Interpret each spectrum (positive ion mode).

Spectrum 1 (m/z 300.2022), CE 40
m/z: 283.1752; RelativeIntensity: 100; ann: C12H27O7+ (NH3 lost) / m/z: 272.1498; RelativeIntensity: 19 / m/z: 198.1126; RelativeIntensity: 13; ann: C10H16NO3+ / m/z: 177.1125; RelativeIntensity: 34 / m/z: 152.1072; RelativeIntensity: 40; ann: C9H14NO+ / m/z: 143.0703; RelativeIntensity: 14; ann: C7H11O3+ / m/z: 133.0861; RelativeIntensity: 51; ann: C6H13O3+ / m/z: 110.0600; RelativeIntensity: 12 / m/z: 109.1013; RelativeIntensity: 8; ann: C8H13+ / m/z: 89.0599; RelativeIntensity: 98; ann: C4H9O2+
Which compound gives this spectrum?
The ion is C12H30NO7+. It comes off at 23.0 min.

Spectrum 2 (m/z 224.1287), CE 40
m/z: 224.1282; RelativeIntensity: 100; ann: precursor / m/z: 178.0580; RelativeIntensity: 11 / m/z: 165.0547; RelativeIntensity: 28; ann: C9H9O3+ (C3H9N lost) / m/z: 150.0268; RelativeIntensity: 36 / m/z: 149.0239; RelativeIntensity: 23 / m/z: 121.0650; RelativeIntensity: 17; ann: C8H9O+ / m/z: 119.0491; RelativeIntensity: 7; ann: C8H7O+ / m/z: 93.0702; RelativeIntensity: 61; ann: C7H9+ / m/z: 91.0542; RelativeIntensity: 9; ann: C7H7+ / m/z: 79.0543; RelativeIntensity: 13; ann: C6H7+
Identity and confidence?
The ion is C12H18NO3+. It comes off at 23.0 min.

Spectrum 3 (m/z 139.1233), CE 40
m/z: 139.1234; RelativeIntensity: 100; ann: precursor / m/z: 111.0918; RelativeIntensity: 7; ann: C6H11N2+ (C2H4 lost) / m/z: 98.0969; RelativeIntensity: 6; ann: C6H12N+ (C2H3N lost) / m/z: 55.0175; RelativeIntensity: 6
Annotation?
The ion is C8H15N2+. It comes off at 23.1 min.

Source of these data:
Acquired on: Thermo Q Exactive HF-X Orbitrap
Run type: pooled QC
Method: positive ion data-dependent MS/MS
Sample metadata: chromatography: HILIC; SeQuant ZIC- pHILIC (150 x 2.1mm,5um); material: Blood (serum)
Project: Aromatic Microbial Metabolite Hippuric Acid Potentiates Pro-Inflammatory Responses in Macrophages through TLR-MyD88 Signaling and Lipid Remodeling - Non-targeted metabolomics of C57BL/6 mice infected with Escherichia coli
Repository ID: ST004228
